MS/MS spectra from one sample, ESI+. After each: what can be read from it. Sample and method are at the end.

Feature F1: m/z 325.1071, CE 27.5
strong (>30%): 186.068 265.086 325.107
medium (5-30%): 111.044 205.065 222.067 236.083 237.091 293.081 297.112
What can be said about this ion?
The ion is C19H17O5+.
Peak assignments: 325.107: C19H17O5+ precursor; 297.112: C18H17O4+ loss of CO; 293.081: C18H13O4+ loss of CH4O; 265.086: C17H13O3+ loss of C2H4O2; 237.091: C16H13O2+ loss of C3H4O3; 236.083: C16H12O2+•; 222.067: C15H10O2+•; 205.065: C15H9O+; 186.068: C12H10O2+•; 111.044: C6H7O2+

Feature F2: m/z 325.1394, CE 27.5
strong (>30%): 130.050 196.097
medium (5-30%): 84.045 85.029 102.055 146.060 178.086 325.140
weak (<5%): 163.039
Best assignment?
Ion C15H21N2O6+, likely [M+H]+ of C15H20N2O6; structure open. Class: Carboxylic acids and derivatives.
Peak assignments: 325.140: C15H21N2O6+ precursor; 196.097: C10H14NO3+; 178.086: C10H12NO2+; 163.039: C9H7O3+; 146.060: C9H8NO+; 130.050: C5H8NO3+; 102.055: C4H8NO2+; 85.029: C4H5O2+; 84.045: C4H6NO+
Chance of each structure for C15H20N2O6 [M+H]+: NC(CCC(=O)NC(CCc1ccc(O)cc1)C(=O)O)C(=O)O, p=19%; NC(Cc1ccccc1)C(O)C(=O)NC(CCC(=O)O)C(=O)O, p=3%; COc1ccc(CC(NC(=O)CCC(N)C(=O)O)C(=O)O)cc1 (in silico), p=3%; not listed, p=75%

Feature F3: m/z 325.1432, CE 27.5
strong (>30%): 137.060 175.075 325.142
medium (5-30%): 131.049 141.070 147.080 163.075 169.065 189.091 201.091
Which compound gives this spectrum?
The ion is C20H21O4+.
Peak assignments: 325.142: C20H21O4+ precursor; 201.091: C13H13O2+; 189.091: C12H13O2+; 175.075: C11H11O2+; 169.065: C12H9O+; 163.075: C10H11O2+; 147.080: C10H11O+; 141.070: C11H9+; 137.060: C8H9O2+; 131.049: C9H7O+

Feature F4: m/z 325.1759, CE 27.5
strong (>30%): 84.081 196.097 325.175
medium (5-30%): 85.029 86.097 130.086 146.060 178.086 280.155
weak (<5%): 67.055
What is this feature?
The ion is C16H25N2O5+. Class: Carboxylic acids and derivatives.
Peak assignments: 325.175: C16H25N2O5+ precursor; 280.155: C15H22NO4+ loss of CH3NO; 196.097: C10H14NO3+; 178.086: C10H12NO2+; 146.060: C9H8NO+; 130.086: C6H12NO2+; 86.097: C5H12N+; 85.029: C4H5O2+; 84.081: C5H10N+; 67.055: C5H7+

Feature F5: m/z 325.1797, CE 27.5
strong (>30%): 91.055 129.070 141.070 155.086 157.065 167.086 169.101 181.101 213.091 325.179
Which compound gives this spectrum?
The ion is C21H25O3+.
Peak assignments: 325.179: C21H25O3+ precursor; 213.091: C14H13O2+; 181.101: C14H13+; 169.101: C13H13+; 167.086: C13H11+; 157.065: C11H9O+; 155.086: C12H11+; 141.070: C11H9+; 129.070: C10H9+; 91.055: C7H7+

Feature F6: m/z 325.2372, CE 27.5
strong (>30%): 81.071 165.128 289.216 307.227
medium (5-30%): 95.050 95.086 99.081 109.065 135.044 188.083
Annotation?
Ion C19H33O4+, likely [M+H]+ of C19H32O4; structure open.
Peak assignments: 307.227: C19H31O3+ loss of H2O; 289.216: C19H29O2+ loss of 2 H2O; 165.128: C11H17O+; 135.044: C8H7O2+; 109.065: C7H9O+; 99.081: C6H11O+; 95.086: C7H11+; 95.050: C6H7O+; 81.071: C6H9+

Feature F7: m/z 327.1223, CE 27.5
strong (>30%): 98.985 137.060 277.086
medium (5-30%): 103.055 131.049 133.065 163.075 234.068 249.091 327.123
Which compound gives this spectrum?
The ion is C19H19O5+.
Peak assignments: 327.123: C19H19O5+ precursor; 277.086: C18H13O3+ loss of CH6O2; 249.091: C17H13O2+ loss of C2H6O3; 234.068: C16H10O2+•; 163.075: C10H11O2+; 137.060: C8H9O2+; 133.065: C9H9O+; 131.049: C9H7O+; 103.055: C8H7+

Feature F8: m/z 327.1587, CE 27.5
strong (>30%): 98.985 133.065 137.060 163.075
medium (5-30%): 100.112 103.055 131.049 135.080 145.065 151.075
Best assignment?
The ion is C20H23O4+.
Peak assignments: 163.075: C10H11O2+; 151.075: C9H11O2+; 145.065: C10H9O+; 137.060: C8H9O2+; 135.080: C9H11O+; 133.065: C9H9O+; 131.049: C9H7O+; 103.055: C8H7+
Chance of each structure: Secoisolariciresinol, COc1cc(CC(CO)C(CO)Cc2ccc(O)c(OC)c2)ccc1O as [M+H-2H2O]+, p=30%; COc1ccc2c(c1)CC(C1COc3ccc(OC)cc3C1)CO2 as [M+H]+, p=3%; not listed, p=67%

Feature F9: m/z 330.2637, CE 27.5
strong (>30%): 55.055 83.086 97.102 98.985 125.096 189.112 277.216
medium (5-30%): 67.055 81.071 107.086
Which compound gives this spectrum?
Ion C18H36NO4+, likely [M+NH4]+ of C18H32O4; structure open.
Peak assignments: 277.216: C18H29O2+ loss of 2 H2O + NH3; 189.112: C9H17O4+; 125.096: C8H13O+; 107.086: C8H11+; 97.102: C7H13+; 83.086: C6H11+; 81.071: C6H9+; 67.055: C5H7+; 55.055: C4H7+

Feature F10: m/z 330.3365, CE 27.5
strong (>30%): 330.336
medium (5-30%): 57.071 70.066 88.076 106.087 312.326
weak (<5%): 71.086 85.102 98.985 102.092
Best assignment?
The ion is C20H44NO2+.
Peak assignments: 330.336: C20H44NO2+ precursor; 312.326: C20H42NO+ loss of H2O; 85.102: C6H13+; 71.086: C5H11+; 57.071: C4H9+

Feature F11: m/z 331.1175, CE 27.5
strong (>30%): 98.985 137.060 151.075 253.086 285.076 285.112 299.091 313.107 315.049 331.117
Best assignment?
The ion is C18H19O6+.
Peak assignments: 331.117: C18H19O6+ precursor; 313.107: C18H17O5+ loss of H2O; 299.091: C17H15O5+ loss of CH4O; 285.112: C17H17O4+ loss of CH2O2; 285.076: C16H13O5+ loss of C2H6O; 253.086: C16H13O3+ loss of C2H6O3; 151.075: C9H11O2+; 137.060: C8H9O2+

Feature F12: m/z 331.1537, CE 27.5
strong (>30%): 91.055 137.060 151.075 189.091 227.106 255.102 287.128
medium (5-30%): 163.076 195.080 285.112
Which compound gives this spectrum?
The ion is C19H23O5+.
Peak assignments: 287.128: C17H19O4+ loss of C2H4O; 285.112: C17H17O4+ loss of C2H6O; 255.102: C16H15O3+ loss of C3H8O2; 227.106: C15H15O2+; 195.080: C14H11O+; 189.091: C12H13O2+; 163.076: C10H11O2+; 151.075: C9H11O2+; 137.060: C8H9O2+; 91.055: C7H7+

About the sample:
Study organism: Lonicera japonica
Acquired on: Q Exactive
Project: Reference metabolome of Lonicera japonica, several tissues, redundant spectra removed
